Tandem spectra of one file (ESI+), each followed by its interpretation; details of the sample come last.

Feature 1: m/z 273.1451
130.086:100[C6H12NO2+ (loss of C6H9NO3)] 70.065:31[C4H8N+] 256.118:15[C12H18NO5+ (loss of NH3)] 84.045:13[C4H6NO+ (loss of C8H15NO4)] 255.151:7 144.066:6[C6H10NO3+ (loss of C6H11NO2)] 240.126:4 226.110:4 116.071:2
-> Ion C12H21N2O5+, likely [M+H]+ of C12H20N2O5; structure open. Estimated probability 0.99. RT = 2.3 min.
Ranked candidates for C12H20N2O5 [M+H]+: COC(=O)C(N)CCC(=O)N1CCCC1C(=O)OC (in silico) 0.17 | something else 0.83

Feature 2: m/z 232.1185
113.060:100[C6H9O2+ (loss of C4H9NO3)] 88.039:92[C3H6NO2+ (loss of C7H12O3)] 138.055:70[C7H8NO2+ (loss of C3H10O3)] 126.055:21[C6H8NO2+ (loss of C4H10O3)] 168.065:19[C8H10NO3+ (loss of C2H8O2)] 145.086:16[C7H13O3+ (loss of C3H5NO2)] 111.044:12[C6H7O2+ (loss of C4H11NO3)] 140.070:12[C7H10NO2+ (loss of C3H8O3)] 84.045:10[C4H6NO+ (loss of C6H12O4)] 83.049:9[C5H7O+ (loss of C5H11NO4)] 128.071:8[C6H10NO2+ (loss of C4H8O3)] 85.029:7[C4H5O2+ (loss of C6H13NO3)] 96.044:7[C5H6NO+ (loss of C5H12O4)] 116.071:7[C5H10NO2+ (loss of C5H8O3)] 200.093:6[C9H14NO4+ (loss of CH4O)] 98.060:6[C5H8NO+ (loss of C5H10O4)] 172.097:6[C8H14NO3+ (loss of C2H4O2)] 182.081:6[C9H12NO3+ (loss of CH6O2)] 214.106:6 183.064:5[C9H11O4+ (loss of CH7NO)] 154.050:5[C7H8NO3+ (loss of C3H10O2)] 99.044:5[C5H7O2+ (loss of C5H11NO3)]
-> Ion formula C10H18NO5+; adduct and structure open. Estimated probability 1.00. RT = 1.9 min

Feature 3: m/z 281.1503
281.150:100[C14H21N2O4+ precursor] 263.139:18[C14H19N2O3+ (loss of H2O)] 245.129:13[C14H17N2O2+ (loss of 2 H2O)] 72.081:6[C4H10N+] 263.103:2 263.067:2 123.079:2 136.076:1[C8H10NO+ (loss of C6H11NO3)] 182.080:1 249.051:1 235.108:1[C12H15N2O3+ (loss of C2H6O)] 221.129:1[C12H17N2O2+ (loss of C2H4O2)] 139.038:1[C7H7O3+ (loss of C7H14N2O)] 221.092:1[C11H13N2O3+ (loss of C3H8O)] 249.087:1 249.124:1[C13H17N2O3+ (loss of CH4O)] 264.124:1[C14H18NO4+ (loss of NH3)] 171.065:1[C8H11O4+ (loss of C6H10N2)] 101.060:1[C5H9O2+ (loss of C9H12N2O2)] 122.071:1 263.212:1 213.031:1
-> Ion formula C14H21N2O4+; adduct and structure open. Estimated probability 0.95. RT = 1.9 min

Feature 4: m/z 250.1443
250.144:100[C14H20NO3+ precursor] 232.133:5[C14H18NO2+ (loss of H2O)] 190.122:3[C12H16NO+ (loss of C2H4O2)] 176.107:3[C11H14NO+ (loss of C3H6O2)] 232.097:2 205.097:2 218.081:2 126.055:2[C6H8NO2+ (loss of C8H12O)] 232.076:2 113.060:1[C6H9O2+ (loss of C8H11NO)] 218.100:1 190.086:1[C11H12NO2+ (loss of C3H8O)] 200.091:1 206.118:1[C12H16NO2+ (loss of C2H4O)] 204.100:1 158.082:1[C7H12NO3+ (loss of C7H8)] 182.081:1[C9H12NO3+ (loss of C5H8)] 141.055:1[C7H9O3+ (loss of C7H11N)] 162.091:1[C10H12NO+ (loss of C4H8O2)] 161.120:1[C11H15N+•] 84.045:1[C4H6NO+ (loss of C10H14O2)] 201.075:1
-> Ion formula C14H20NO3+; adduct and structure open. Estimated probability 0.98. RT = 2.1 min

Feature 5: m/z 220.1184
170.081:100[C8H12NO3+ (loss of CH6O2)] 128.071:82[C6H10NO2+ (loss of C3H8O3)] 118.086:37[C5H12NO2+ (loss of C4H6O3)] 111.044:35[C6H7O2+ (loss of C3H11NO3)] 126.055:35[C6H8NO2+ (loss of C3H10O3)] 188.092:31[C8H14NO4+ (loss of CH4O)] 113.060:22[C6H9O2+ (loss of C3H9NO3)] 74.060:20[C3H8NO+ (loss of C6H10O4)] 118.050:20[C4H8NO3+ (loss of C5H10O2)] 84.045:19[C4H6NO+ (loss of C5H12O4)] 110.060:13[C6H8NO+ (loss of C3H10O4)] 202.123:11 178.071:11[C6H12NO5+ (loss of C3H6)] 114.055:11[C5H8NO2+ (loss of C4H10O3)] 60.045:10[C2H6NO+ (loss of C7H12O4)] 96.045:10[C5H6NO+ (loss of C4H12O4)] 83.049:9[C5H7O+ (loss of C4H11NO4)] 156.065:9[C7H10NO3+ (loss of C2H8O2)] 97.029:8[C5H5O2+ (loss of C4H13NO3)] 103.039:7[C4H7O3+ (loss of C5H11NO2)] 112.076:7[C6H10NO+ (loss of C3H8O4)] 152.071:7[C8H10NO2+ (loss of CH8O3)]
-> Ion C9H18NO5+, likely [M+H]+ of C9H17NO5; structure open. Estimated probability 0.94. RT = 1.9 min

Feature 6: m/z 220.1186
170.081:100[C8H12NO3+ (loss of CH6O2)] 128.071:47[C6H10NO2+ (loss of C3H8O3)] 111.044:40[C6H7O2+ (loss of C3H11NO3)] 126.055:26[C6H8NO2+ (loss of C3H10O3)] 188.092:19[C8H14NO4+ (loss of CH4O)] 84.045:18[C4H6NO+ (loss of C5H12O4)] 83.049:18[C5H7O+ (loss of C4H11NO4)] 136.062:13 60.045:12[C2H6NO+ (loss of C7H12O4)] 110.060:10[C6H8NO+ (loss of C3H10O4)] 152.071:9[C8H10NO2+ (loss of CH8O3)] 82.065:7[C5H8N+ (loss of C4H10O5)] 98.060:5[C5H8NO+ (loss of C4H10O4)] 86.060:4[C4H8NO+ (loss of C5H10O4)] 188.107:3
-> Ion C9H18NO5+, likely [M+H]+ of C9H17NO5; structure open. Estimated probability 0.97. RT = 2.0 min

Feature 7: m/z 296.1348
187.060:100[C8H11O5+ (loss of C3H11NO3)] 127.039:71[C6H7O3+ (loss of C5H15NO5)] 97.029:62[C5H5O2+ (loss of C6H17NO6)] 219.087:34[C9H15O6+ (loss of C2H7NO2)] 247.081:18[C10H15O7+ (loss of CH7NO)] 99.044:18[C5H7O2+ (loss of C6H15NO6)] 109.029:13[C6H5O2+ (loss of C5H17NO6)] 103.039:11[C4H7O3+ (loss of C7H15NO5)] 69.033:11[C4H5O+] 229.071:10[C10H13O6+ (loss of CH9NO2)] 81.034:9[C5H5O+] 169.049:9[C8H9O4+ (loss of C3H13NO4)] 141.055:8[C7H9O3+ (loss of C4H13NO5)] 145.049:7[C6H9O4+ (loss of C5H13NO4)] 85.029:7[C4H5O2+] 117.055:7[C5H9O3+ (loss of C6H13NO5)] 193.043:6 129.055:5[C6H9O3+ (loss of C5H13NO5)] 102.055:5 252.115:4 88.039:4 71.049:4
-> Ion C11H22NO8+, likely [M+NH4]+ of C11H18O8; structure open. Estimated probability 0.98. RT = 2.0 min

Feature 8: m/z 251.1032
146.060:100[C9H8NO+ (loss of C3H7NO3)] 88.039:30[C3H6NO2+ (loss of C9H9NO2)] 251.103:14[C12H15N2O4+ precursor] 215.082:4[C12H11N2O2+ (loss of 2 H2O)] 233.093:2 177.091:2
-> Ion formula C12H15N2O4+; adduct and structure open. Estimated probability 1.00. RT = 2.2 min

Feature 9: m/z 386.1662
155.034:100[C7H7O4+] 173.044:43[C7H9O5+] 85.029:21[C4H5O2+] 191.055:18[C7H11O6+ (loss of C7H17NO5)] 111.044:15[C6H7O2+] 131.034:14[C5H7O4+] 87.044:12[C4H7O2+] 113.024:12[C5H5O3+] 99.044:10[C5H7O2+] 83.049:10[C5H7O+] 129.055:8[C6H9O3+] 127.039:7[C6H7O3+] 159.029:7[C6H7O5+] 141.018:6[C6H5O4+] 145.049:5[C6H9O4+] 75.044:5[C3H7O2+] 143.070:5[C7H11O3+] 117.055:4[C5H9O3+] 116.071:4 386.170:4[C14H28NO11+ precursor] 159.065:4[C7H11O4+] 97.029:4
-> Ion C14H28NO11+, likely [M+NH4]+ of C14H24O11; structure open. Estimated probability 0.99. RT = 1.9 min

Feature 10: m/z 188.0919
128.071:100[C6H10NO2+ (loss of C2H4O2)] 170.081:79[C8H12NO3+ (loss of H2O)] 111.044:79[C6H7O2+ (loss of C2H7NO2)] 83.049:51[C5H7O+ (loss of C3H7NO3)] 84.045:51[C4H6NO+ (loss of C4H8O3)] 126.055:43[C6H8NO2+ (loss of C2H6O2)] 60.045:24[C2H6NO+ (loss of C6H8O3)] 110.060:22[C6H8NO+ (loss of C2H6O3)] 82.065:15[C5H8N+ (loss of C3H6O4)] 152.071:13[C8H10NO2+ (loss of 2 H2O)] 86.060:12[C4H8NO+ (loss of C4H6O3)] 98.060:12[C5H8NO+ (loss of C3H6O3)] 188.091:9[C8H14NO4+ precursor] 100.076:5[C5H10NO+ (loss of C3H4O3)] 101.060:4[C5H9O2+ (loss of C3H5NO2)] 146.081:4 114.055:4 88.039:3 85.029:3 129.055:2 55.055:2 156.065:2
-> Ion formula C8H14NO4+; adduct and structure open. May be an in-source fragment. Estimated probability 1.00. RT = 2.0 min

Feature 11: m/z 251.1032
146.060:100[C9H8NO+ (loss of C3H7NO3)] 88.039:32[C3H6NO2+ (loss of C9H9NO2)] 251.103:20[C12H15N2O4+ precursor] 233.092:6[C12H13N2O3+ (loss of H2O)] 173.071:2 216.066:2
-> Ion formula C12H15N2O4+; adduct and structure open. Estimated probability 1.00. RT = 2.0 min

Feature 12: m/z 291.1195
102.055:100[C4H8NO2+ (loss of C7H11NO5)] 162.076:84[C6H12NO4+ (loss of C5H7NO3)] 241.118:32 110.060:31[C6H8NO+ (loss of C5H11NO6)] 259.129:27 199.071:22[C8H11N2O4+ (loss of C3H8O3)] 199.108:18[C9H15N2O3+ (loss of C2H4O4)] 152.071:15[C8H10NO2+ (loss of C3H9NO5)] 169.097:14[C8H13N2O2+ (loss of C3H6O5)] 273.123:13 127.087:12[C6H11N2O+ (loss of C5H8O6)] 60.045:11[C2H6NO+] 182.045:10[C8H8NO4+ (loss of C3H11NO3)] 58.065:10[C3H8N+] 157.061:9[C6H9N2O3+ (loss of C5H10O4)] 242.066:9[C10H12NO6+ (loss of CH7NO)] 231.097:9 217.082:8[C8H13N2O5+ (loss of C3H6O2)] 150.019:8[C7H4NO3+ (loss of C4H15NO4)] 82.065:7[C5H8N+] 259.091:7 88.039:7[C3H6NO2+]
-> Ion C11H19N2O7+, likely [M+H]+ of C11H18N2O7; structure open. Likely class: Carboxylic acids and derivatives. Estimated probability 0.94. RT = 2.0 min

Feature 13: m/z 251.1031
146.060:100[C9H8NO+ (loss of C3H7NO3)] 251.103:51[C12H15N2O4+ precursor] 88.039:31[C3H6NO2+ (loss of C9H9NO2)] 233.093:11[C12H13N2O3+ (loss of H2O)] 233.129:8 219.113:6 219.077:5[C11H11N2O3+ (loss of CH4O)] 191.082:3 201.102:3 59.049:3 173.071:3 151.087:2 91.054:2 216.066:2 136.076:2
-> Ion C12H15N2O4+, likely [M+H]+ of C12H14N2O4; structure open. Estimated probability 0.78. RT = 2.0 min.
Ranked candidates for C12H14N2O4 [M+H]+: COC(=O)C(N)CC1(O)C(=O)Nc2ccccc21 (in silico) 0.10 | something else 0.90

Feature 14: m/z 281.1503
281.151:100[C14H21N2O4+ precursor] 263.139:14[C14H19N2O3+ (loss of H2O)] 245.128:8[C14H17N2O2+ (loss of 2 H2O)] 264.122:8[C14H18NO4+ (loss of NH3)] 263.103:4 249.086:3 193.134:3[C11H17N2O+ (loss of C3H4O3)] 221.093:3[C11H13N2O3+ (loss of C3H8O)] 237.124:2[C12H17N2O3+ (loss of C2H4O)] 249.123:2[C13H17N2O3+ (loss of CH4O)] 162.055:2[C9H8NO2+ (loss of C5H13NO2)] 221.129:2[C12H17N2O2+ (loss of C2H4O2)] 207.113:2[C11H15N2O2+ (loss of C3H6O2)] 205.098:1[C11H13N2O2+ (loss of C3H8O2)] 235.108:1[C12H15N2O3+ (loss of C2H6O)] 219.149:1[C13H19N2O+ (loss of CH2O3)] 177.102:1[C10H13N2O+ (loss of C4H8O3)] 124.076:1[C7H10NO+ (loss of C7H11NO3)] 163.086:1[C9H11N2O+ (loss of C5H10O3)] 231.077:1 84.045:1[C4H6NO+ (loss of C10H15NO3)] 264.089:1
-> Ion formula C14H21N2O4+; adduct and structure open. Estimated probability 0.91. RT = 2.1 min

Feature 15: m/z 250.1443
250.144:100[C14H20NO3+ precursor] 232.133:5[C14H18NO2+ (loss of H2O)] 126.055:4[C6H8NO2+ (loss of C8H12O)] 200.092:3 218.102:3 176.107:3[C11H14NO+ (loss of C3H6O2)] 232.076:2 232.097:2 182.081:2[C9H12NO3+ (loss of C5H8)] 158.081:2[C7H12NO3+ (loss of C7H8)] 190.122:2[C12H16NO+ (loss of C2H4O2)] 140.070:2[C7H10NO2+ (loss of C7H10O)] 206.117:2[C12H16NO2+ (loss of C2H4O)] 204.139:2[C13H18NO+ (loss of CH2O2)] 218.082:1 111.044:1[C6H7O2+ (loss of C8H13NO)] 84.045:1[C4H6NO+ (loss of C10H14O2)] 138.055:1[C7H8NO2+ (loss of C7H12O)] 98.060:1[C5H8NO+ (loss of C9H12O2)] 190.086:1[C11H12NO2+ (loss of C3H8O)] 135.091:1 186.076:1
-> Ion formula C14H20NO3+; adduct and structure open. Estimated probability 0.97. RT = 2.1 min

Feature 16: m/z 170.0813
128.071:100[C6H10NO2+ (loss of C2H2O)] 111.044:61[C6H7O2+ (loss of C2H5NO)] 83.049:22[C5H7O+ (loss of C3H5NO2)] 110.060:16[C6H8NO+ (loss of C2H4O2)] 84.045:12 82.065:11[C5H8N+ (loss of C3H4O3)] 170.081:10[C8H12NO3+ precursor] 86.060:8 152.071:6[C8H10NO2+ (loss of H2O)] 98.060:6[C5H8NO+ (loss of C3H4O2)] 146.961:6 126.055:5 60.045:4 100.076:3[C5H10NO+ (loss of C3H2O2)] 128.951:3 124.076:2 55.054:2
-> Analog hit: 2-Acetamidophenol | CC(=O)Nc1ccccc1O | [M+H]+ | delta +18.0106 | +H2O. Ion formula C8H12NO3+. Reads as water added: a hydrated form, or a less dehydrated ion of the same compound. The formula is firmer than the structure. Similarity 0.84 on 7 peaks. RT = 1.8 min

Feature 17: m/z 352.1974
160.097:100[C7H14NO3+ (loss of C8H16O5)] 118.086:74[C5H12NO2+] 174.112:58[C8H16NO3+ (loss of C7H14O5)] 74.060:53[C3H8NO+] 98.060:42[C5H8NO+] 88.076:35[C4H10NO+] 142.086:29[C7H12NO2+] 320.171:26[C14H26NO7+ (loss of CH4O)] 132.102:18[C6H14NO2+] 112.076:17[C6H10NO+] 335.122:16 116.071:15[C5H10NO2+] 102.055:15[C4H8NO2+] 100.076:13[C5H10NO+] 86.060:13[C4H8NO+] 83.049:12[C5H7O+] 70.065:11[C4H8N+] 101.060:11[C5H9O2+] 156.102:10[C8H14NO2+ (loss of C7H16O6)] 85.029:10[C4H5O2+] 87.044:9[C4H7O2+] 84.045:9[C4H6NO+]
-> Ion C15H30NO8+, likely [M+H]+ of C15H29NO8; structure open. Likely class: Organooxygen compounds. Estimated probability 0.97. RT = 2.1 min

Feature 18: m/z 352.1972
118.086:100[C5H12NO2+] 74.060:63[C3H8NO+] 174.112:44[C8H16NO3+ (loss of C7H14O5)] 160.097:26[C7H14NO3+ (loss of C8H16O5)] 320.170:18[C14H26NO7+ (loss of CH4O)] 98.060:18[C5H8NO+] 142.086:17[C7H12NO2+] 88.076:15[C4H10NO+] 112.076:14[C6H10NO+] 130.086:13[C6H12NO2+] 132.102:12[C6H14NO2+] 101.060:7[C5H9O2+] 100.076:7[C5H10NO+] 114.091:6[C6H12NO+] 335.123:6 111.044:6[C6H7O2+] 58.065:5[C3H8N+] 99.044:5[C5H7O2+] 156.102:5[C8H14NO2+ (loss of C7H16O6)] 116.071:5[C5H10NO2+] 84.081:5[C5H10N+] 85.029:5[C4H5O2+]
-> Ion C15H30NO8+, likely [M+H]+ of C15H29NO8; structure open. Estimated probability 0.97. RT = 2.0 min

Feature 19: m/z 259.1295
130.086:100[C6H12NO2+ (loss of C5H7NO3)] 259.130:38[C11H19N2O5+ precursor] 70.065:34[C4H8N+ (loss of C7H11NO5)] 102.055:27[C4H8NO2+ (loss of C7H11NO3)] 110.060:25[C6H8NO+ (loss of C5H11NO4)] 210.076:24[C10H12NO4+ (loss of CH7NO)] 199.107:22[C9H15N2O3+ (loss of C2H4O2)] 185.092:16[C8H13N2O3+ (loss of C3H6O2)] 241.118:15[C11H17N2O4+ (loss of H2O)] 227.103:14[C10H15N2O4+ (loss of CH4O)] 152.071:11[C8H10NO2+ (loss of C3H9NO3)] 82.065:9[C5H8N+ (loss of C6H11NO5)] 84.045:8[C4H6NO+ (loss of C7H13NO4)] 127.087:8[C6H11N2O+ (loss of C5H8O4)] 169.097:8[C8H13N2O2+ (loss of C3H6O3)] 128.071:8[C6H10NO2+ (loss of C5H9NO3)] 116.071:7[C5H10NO2+ (loss of C6H9NO3)] 101.060:7[C5H9O2+ (loss of C6H10N2O3)] 138.055:6[C7H8NO2+ (loss of C4H11NO3)] 242.100:5 60.045:5[C2H6NO+ (loss of C9H13NO4)] 182.081:4[C9H12NO3+ (loss of C2H7NO2)]
-> Ion formula C11H19N2O5+; adduct and structure open. Likely class: Carboxylic acids and derivatives. Estimated probability 1.00. RT = 2.0 min

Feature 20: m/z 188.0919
128.071:100[C6H10NO2+ (loss of C2H4O2)] 111.044:48[C6H7O2+ (loss of C2H7NO2)] 170.081:46[C8H12NO3+ (loss of H2O)] 126.055:26[C6H8NO2+ (loss of C2H6O2)] 84.045:23[C4H6NO+ (loss of C4H8O3)] 83.049:13[C5H7O+ (loss of C3H7NO3)] 110.060:11[C6H8NO+ (loss of C2H6O3)] 188.091:10[C8H14NO4+ precursor] 60.045:9[C2H6NO+ (loss of C6H8O3)] 86.060:9[C4H8NO+ (loss of C4H6O3)] 82.065:8[C5H8N+ (loss of C3H6O4)] 152.071:7[C8H10NO2+ (loss of 2 H2O)] 98.060:6[C5H8NO+ (loss of C3H6O3)] 114.055:6[C5H8NO2+ (loss of C3H6O2)] 146.081:5[C6H12NO3+ (loss of C2H2O)] 156.065:4 69.033:4 100.076:3 97.029:3 129.054:3 101.060:3 85.029:3
-> Ion formula C8H14NO4+; adduct and structure open. May be an in-source fragment. Estimated probability 1.00. RT = 1.9 min

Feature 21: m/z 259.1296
130.086:100[C6H12NO2+ (loss of C5H7NO3)] 210.076:31[C10H12NO4+ (loss of CH7NO)] 102.055:25[C4H8NO2+ (loss of C7H11NO3)] 70.065:23[C4H8N+ (loss of C7H11NO5)] 259.130:22[C11H19N2O5+ precursor] 185.092:16[C8H13N2O3+ (loss of C3H6O2)] 227.102:15[C10H15N2O4+ (loss of CH4O)] 199.107:7[C9H15N2O3+ (loss of C2H4O2)] 128.071:5[C6H10NO2+ (loss of C5H9NO3)] 60.045:4[C2H6NO+ (loss of C9H13NO4)] 110.060:4 209.092:3 125.071:3 182.081:3 170.081:3 242.101:3 111.044:3 116.071:3 241.117:3 84.081:2 156.066:2 84.045:2
-> Ion C11H19N2O5+, likely [M+H]+ of C11H18N2O5; structure open. Estimated probability 0.95. RT = 2.1 min

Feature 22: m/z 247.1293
176.092:100[C7H14NO4+ (loss of C3H5NO)] 229.118:47[C10H17N2O4+ (loss of H2O)] 144.066:40[C6H10NO3+ (loss of C4H9NO2)] 116.071:40[C5H10NO2+ (loss of C5H9NO3)] 98.060:31[C5H8NO+ (loss of C5H11NO4)] 84.045:31[C4H6NO+ (loss of C6H13NO4)] 104.071:23[C4H10NO2+ (loss of C6H9NO3)] 215.103:18[C9H15N2O4+ (loss of CH4O)] 155.081:16[C7H11N2O2+ (loss of C3H8O3)] 169.097:12[C8H13N2O2+ (loss of C2H6O3)] 187.107:11[C8H15N2O3+ (loss of C2H4O2)] 158.081:9[C7H12NO3+ (loss of C3H7NO2)] 159.065:7[C7H11O4+ (loss of C3H8N2O)] 198.076:6[C9H12NO4+ (loss of CH7NO)] 247.128:6[C10H19N2O5+ precursor] 128.071:5[C6H10NO2+ (loss of C4H9NO3)] 183.076:4[C8H11N2O3+ (loss of C2H8O2)] 86.097:4 56.050:3 197.092:3 125.060:3 153.055:2
-> Ion C10H19N2O5+, likely [M+H]+ of C10H18N2O5; structure open. Estimated probability 0.98. RT = 1.8 min

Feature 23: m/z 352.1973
160.097:100[C7H14NO3+ (loss of C8H16O5)] 320.171:39[C14H26NO7+ (loss of CH4O)] 174.112:39[C8H16NO3+ (loss of C7H14O5)] 88.076:25[C4H10NO+] 144.102:15[C7H14NO2+] 142.086:11[C7H12NO2+] 58.065:10[C3H8N+] 74.060:9[C3H8NO+] 85.029:9[C4H5O2+] 118.086:9[C5H12NO2+] 98.060:9[C5H8NO+] 101.060:5[C5H9O2+] 114.092:5[C6H12NO+] 132.102:5[C6H14NO2+] 100.076:4[C5H10NO+] 87.044:4[C4H7O2+] 83.049:4[C5H7O+] 86.060:4[C4H8NO+] 70.065:4 112.076:4 102.055:4 84.044:4
-> Ion C15H30NO8+, likely [M+H]+ of C15H29NO8; structure open. Estimated probability 0.97. RT = 2.2 min

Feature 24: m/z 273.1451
130.086:100[C6H12NO2+ (loss of C6H9NO3)] 70.065:32[C4H8N+] 256.118:15[C12H18NO5+ (loss of NH3)] 84.044:12[C4H6NO+ (loss of C8H15NO4)] 273.144:7[C12H21N2O5+ precursor] 144.065:6[C6H10NO3+ (loss of C6H11NO2)]
-> Ion C12H21N2O5+, likely [M+H]+ of C12H20N2O5; structure open. Estimated probability 0.99. RT = 2.2 min.
Ranked candidates for C12H20N2O5 [M+H]+: COC(=O)C(N)CCC(=O)N1CCCC1C(=O)OC (in silico) 0.17 | something else 0.83

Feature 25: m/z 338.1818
146.081:100[C6H12NO3+ (loss of C8H16O5)] 306.155:100[C13H24NO7+ (loss of CH4O)] 130.086:78[C6H12NO2+] 160.097:65[C7H14NO3+ (loss of C7H14O5)] 87.044:34[C4H7O2+] 74.060:21[C3H8NO+] 128.071:18[C6H10NO2+] 98.060:17[C5H8NO+] 288.144:16[C13H22NO6+ (loss of CH6O2)] 84.045:13[C4H6NO+] 116.071:12[C5H10NO2+] 85.029:12[C4H5O2+] 88.076:10[C4H10NO+] 70.029:10[C3H4NO+] 204.123:9[C9H18NO4+ (loss of C5H10O4)] 60.045:8[C2H6NO+] 111.044:8[C6H7O2+] 100.076:8[C5H10NO+] 110.060:7[C6H8NO+] 83.049:7[C5H7O+] 142.086:7[C7H12NO2+ (loss of C7H16O6)] 82.065:6[C5H8N+]
-> Ion C14H28NO8+, likely [M+H]+ of C14H27NO8; structure open. Estimated probability 0.96. RT = 2.1 min

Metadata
Listed for the study as a whole: environmental samples, Synechococcus
Mass spectrometer: Q Exactive
Method: positive mode, Q Exactive, MS2 DDA
Material: marine DOM extract with 45 ug/mL algae extract added
Dataset: DOM LCMS Interlab Ring Trial - Lab 2
Repository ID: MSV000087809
